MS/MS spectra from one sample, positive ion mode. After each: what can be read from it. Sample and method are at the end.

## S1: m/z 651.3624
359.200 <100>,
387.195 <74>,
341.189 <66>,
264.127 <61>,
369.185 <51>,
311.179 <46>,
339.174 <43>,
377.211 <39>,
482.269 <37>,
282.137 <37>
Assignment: C32H51N4O10+; most likely C32H50N4O10 as [M+H]+. No structure assigned. Likely class: Carboxylic acids and derivatives. Confidence 0.94. Elutes at 241 s.
Peaks: 264.127 = C14H18NO4+; 282.137 = C14H20NO5+; 359.200 = C20H27N2O4+; 369.185 = C21H25N2O4+; 377.211 = C20H29N2O5+; 387.195 = C21H27N2O5+
Structure candidates for C32H50N4O10 [M+H]+, most likely first: CC(C)CC(NC(=O)C(Cc1ccccc1)NCC(=O)C(O)C(O)C(O)CO)C(=O)NC(CC(C)C)C(=O)N1CCCC1C(=O)O (in silico) (0.18); something else (0.82)

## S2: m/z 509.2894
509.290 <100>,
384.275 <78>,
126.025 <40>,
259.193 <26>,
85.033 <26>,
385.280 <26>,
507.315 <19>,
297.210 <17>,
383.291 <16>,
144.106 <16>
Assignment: C23H45N2O8S+; most likely C23H44N2O8S as [M+H]+. No structure assigned. Likely class: Fatty Acyls. Confidence 0.91. Elutes at 263 s.
Peaks: 259.193 = C14H27O4+; 383.291 = C21H39N2O4+ (loss of C2H6O4S); 384.275 = C21H38NO5+ (loss of C2H7NO3S); 509.290 = C23H45N2O8S+ precursor
Structure candidates for C23H44N2O8S [M+H]+, most likely first: C[N+](C)(C)CC(CC(=O)[O-])OC(=O)CCCCCCCCCCCCC(=O)NCCS(=O)(=O)O (in silico) (0.22); something else (0.78)

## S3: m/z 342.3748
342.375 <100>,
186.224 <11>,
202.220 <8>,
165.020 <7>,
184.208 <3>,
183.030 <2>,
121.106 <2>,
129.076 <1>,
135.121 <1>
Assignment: C22H48NO+; most likely C22H48NO as [M]+. No structure assigned. Confidence 0.93. Elutes at 363 s.
Peaks: 184.208 = C12H26N+ (loss of C10H22O); 186.224 = C12H28N+ (loss of C10H20O); 202.220 = C12H28NO+ (loss of C10H20); 342.375 = C22H48NO+ precursor
Structure candidates for C22H48NO [M]+, most likely first: CCCCCCCCCC[N+](C)(C)CCCCCCCCCCO (in silico) (0.23); something else (0.77)

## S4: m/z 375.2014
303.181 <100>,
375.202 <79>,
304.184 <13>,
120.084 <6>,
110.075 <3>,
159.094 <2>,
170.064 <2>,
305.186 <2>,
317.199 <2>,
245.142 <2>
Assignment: C16H32NaO8+; most likely C16H32O8 as [M+Na]+. No structure assigned. Likely class: Carboxylic acids and derivatives. Confidence 0.95. Elutes at 235 s.
Structure candidates for C16H32O8 [M+Na]+, most likely first: CCCOCCOCCOCCOCCOCCOCCC(=O)O (0.10); CC(C)OCCOCCOCCOCCOCCOCCC(=O)O (0.08); something else (0.82)

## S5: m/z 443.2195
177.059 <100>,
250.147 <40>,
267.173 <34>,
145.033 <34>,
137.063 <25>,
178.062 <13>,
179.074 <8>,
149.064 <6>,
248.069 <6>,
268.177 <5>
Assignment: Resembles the [M+H]+ spectrum of Diferuloyl putrescine (COc1cc(C=CC(=O)NCCCCNC(=O)C=Cc2ccc(O)c(OC)c2)ccc1O, m/z 441.2020); the precursor differs by +H2. Likely C24H30N2O6, observed as [M+H]+. The formula is firmer than the structure. Elutes at 252 s.
Peaks: 250.147 = C14H20NO3+ (loss of C10H11NO3); 267.173 = C14H23N2O3+ (loss of C10H8O3)

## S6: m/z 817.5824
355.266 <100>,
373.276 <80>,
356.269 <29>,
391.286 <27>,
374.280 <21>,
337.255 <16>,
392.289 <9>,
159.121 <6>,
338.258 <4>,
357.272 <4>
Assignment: Ion formula probably C48H81O10+. Confidence 0.72. Elutes at 313 s.
Peaks: 337.255 = C24H33O+; 355.266 = C24H35O2+; 373.276 = C24H37O3+; 391.286 = C24H39O4+
Structure candidates for C24H40O5 [2M+H]+, most likely first: cholic acid, CC(CCC(=O)O)C1CCC2C3C(O)CC4CC(O)CCC4(C)C3CC(O)C12C (0.30); something else (0.70)

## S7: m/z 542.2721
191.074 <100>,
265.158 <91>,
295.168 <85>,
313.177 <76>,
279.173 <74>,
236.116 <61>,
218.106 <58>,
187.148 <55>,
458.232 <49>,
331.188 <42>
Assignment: C25H40N3O10+; most likely C25H39N3O10 as [M+H]+. No structure assigned. Likely class: Carboxylic acids and derivatives. Confidence 0.92. Elutes at 206 s.
Peaks: 187.148 = C14H19+; 236.116 = C9H18NO6+; 265.158 = C14H21N2O3+; 279.173 = C15H23N2O3+; 313.177 = C15H25N2O5+; 331.188 = C15H27N2O6+; 458.232 = C24H32N3O6+ (loss of CH8O4)
Structure candidates for C25H39N3O10 [M+H]+, most likely first: CC(C)CC(NC(=O)C(NCC(=O)C(O)C(O)C(O)CO)C(C)O)C(=O)NC(Cc1ccccc1)C(=O)O (in silico) (0.18); CCC(C)C(NC(=O)C(NCC(=O)C(O)C(O)C(O)CO)C(C)O)C(=O)NC(Cc1ccccc1)C(=O)O (in silico) (0.03); something else (0.79)

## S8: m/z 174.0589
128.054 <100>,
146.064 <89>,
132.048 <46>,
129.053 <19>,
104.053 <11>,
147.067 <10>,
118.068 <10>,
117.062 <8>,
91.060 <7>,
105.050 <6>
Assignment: Ion formula probably C7H12NO2S+. Confidence 0.51. Elutes at 187 s.
Peaks: 104.053 = C4H10NS+ (loss of C3H2O2); 118.068 = C5H12NS+ (loss of C2O2); 128.054 = C6H10NS+ (loss of CH2O2); 132.048 = C5H10NOS+ (loss of C2H2O); 146.064 = C6H12NOS+ (loss of CO)

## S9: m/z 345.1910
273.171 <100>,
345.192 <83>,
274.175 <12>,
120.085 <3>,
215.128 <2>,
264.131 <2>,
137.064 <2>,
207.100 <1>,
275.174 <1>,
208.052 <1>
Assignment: C15H30NaO7+; most likely C15H30O7 as [M+Na]+. No structure assigned. Confidence 0.98. Elutes at 242 s.
Structure candidates for C15H30O7 [M+Na]+, most likely first: CC(O)COC(C)COC(C)COC(C)COCCC(=O)O (0.22); CC(O)COC(C)COC(C)COC(C)COC(C)C(=O)O (in silico) (0.12); CCCCOCCOCCOCCOCCOCCC(=O)O (0.07); something else (0.59)

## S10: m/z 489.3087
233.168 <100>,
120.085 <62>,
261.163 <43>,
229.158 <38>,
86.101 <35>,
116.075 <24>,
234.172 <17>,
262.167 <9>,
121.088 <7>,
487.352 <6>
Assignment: C26H41N4O5+; most likely C26H40N4O5 as [M+H]+. No structure assigned. Likely class: Polypeptides. Confidence 0.99. Elutes at 246 s.
Peaks: 229.158 = C11H21N2O3+; 233.168 = C14H21N2O+

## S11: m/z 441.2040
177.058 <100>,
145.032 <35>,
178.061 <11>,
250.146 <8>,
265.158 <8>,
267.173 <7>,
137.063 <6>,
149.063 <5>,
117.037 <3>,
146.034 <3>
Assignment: C24H28N2O6, seen as [M+H]+; assigned to Diferuloyl putrescine, COc1cc(C=CC(=O)NCCCCNC(=O)C=Cc2ccc(O)c(OC)c2)ccc1O. Likely class: Cinnamic acids and derivatives. Confidence 0.92. Elutes at 254 s.
Peaks: 250.146 = C14H20NO3+ (loss of C10H9NO3); 265.158 = C14H21N2O3+ (loss of C10H8O3); 267.173 = C14H23N2O3+ (loss of C10H6O3)
Structure candidates for C24H28N2O6 [M+H]+, most likely first: Diferuloyl putrescine, COc1cc(C=CC(=O)NCCCCNC(=O)C=Cc2ccc(O)c(OC)c2)ccc1O (0.92); something else (0.08)

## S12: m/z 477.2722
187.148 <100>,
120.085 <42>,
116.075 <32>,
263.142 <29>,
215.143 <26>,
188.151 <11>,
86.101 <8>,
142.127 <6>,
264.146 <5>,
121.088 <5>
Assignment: C24H37N4O6+; most likely C24H36N4O6 as [M+H]+. No structure assigned. Likely class: Polypeptides. Confidence 0.99. Elutes at 223 s.
Peaks: 187.148 = C14H19+; 263.142 = C14H19N2O3+
Structure candidates for C24H36N4O6 [M+H]+, most likely first: CCC(C)C(NC(=O)C(N)C(C)O)C(=O)NC(Cc1ccccc1)C(=O)N1CCCC1C(=O)O (in silico) (0.13); CC(C)CC(NC(=O)C(N)C(C)O)C(=O)NC(Cc1ccccc1)C(=O)N1CCCC1C(=O)O (in silico) (0.08); something else (0.79)

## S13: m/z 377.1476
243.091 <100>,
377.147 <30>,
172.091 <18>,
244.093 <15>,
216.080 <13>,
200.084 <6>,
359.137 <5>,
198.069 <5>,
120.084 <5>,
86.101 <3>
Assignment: [M+H]+ of C17H20N4O6. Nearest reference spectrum Riboflavin, Cc1cc2nc3c(=O)[nH]c(=O)nc-3n(CC(O)C(O)C(O)CO)c2cc1C; the fit is partial, so an isomer is as likely. (Pteridines and derivatives). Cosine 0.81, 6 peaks. Elutes at 192 s.
Peaks: 359.137 = C17H19N4O5+ (loss of H2O); 377.147 = C17H21N4O6+ precursor

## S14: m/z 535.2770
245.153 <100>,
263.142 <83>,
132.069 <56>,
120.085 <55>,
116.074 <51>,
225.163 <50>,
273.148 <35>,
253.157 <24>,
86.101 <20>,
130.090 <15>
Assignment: C26H39N4O8+; most likely C26H38N4O8 as [M+H]+. No structure assigned. Likely class: Polypeptides. Confidence 0.92. Elutes at 224 s.
Peaks: 225.163 = C12H21N2O2+; 253.157 = C13H21N2O3+

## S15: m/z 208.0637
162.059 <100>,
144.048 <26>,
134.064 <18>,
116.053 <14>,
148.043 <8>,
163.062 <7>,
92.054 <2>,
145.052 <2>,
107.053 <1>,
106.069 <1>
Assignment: C7H14NO4S+; most likely C7H13NO4S as [M+H]+. No structure assigned. Likely class: Carboxylic acids and derivatives. Confidence 0.83. Elutes at 165 s.
Peaks: 116.053 = C5H10NS+ (loss of C2H4O4); 134.064 = C5H12NOS+ (loss of C2H2O3); 144.048 = C6H10NOS+ (loss of CH2O2 + H2O); 148.043 = C5H10NO2S+ (loss of C2H4O2); 162.059 = C6H12NO2S+ (loss of CH2O2)

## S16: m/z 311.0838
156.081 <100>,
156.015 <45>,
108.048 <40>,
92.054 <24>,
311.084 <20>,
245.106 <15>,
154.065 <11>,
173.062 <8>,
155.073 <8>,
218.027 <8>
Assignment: [M+H]+, C12H14N4O4S, COc1cc(NS(=O)(=O)c2ccc(N)cc2)nc(OC)n1, Sulfadimethoxine [level 2] The spectrum does not separate it from Sulfadoxine (COc1ncnc(NS(=O)(=O)c2ccc(N)cc2)c1OC). Compound class: Benzenoids > Benzene and substituted derivatives. Elutes at 248 s.
Peaks: 92.054 = C3H10NS+; 108.048 = C3H10NOS+; 156.081 = C11H10N+ (loss of CH5N3O4S); 245.106 = C12H13N4O2+ (loss of H2O2S); 311.084 = C12H15N4O4S+ precursor

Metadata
Sample origin: Mus musculus
Instrument: impact
This injection: treatment: uninfected control; extract: 50% methanol; latitude and longitude as deposited: 32.84 N, 117.26 W; infection phase: post; material: feces; time: day 7 post-infection; health: healthy; method: LC-MS C18 positive ESI, maXis Impact
Tags: Chagas, fecal, Trypanosoma cruzi
MassIVE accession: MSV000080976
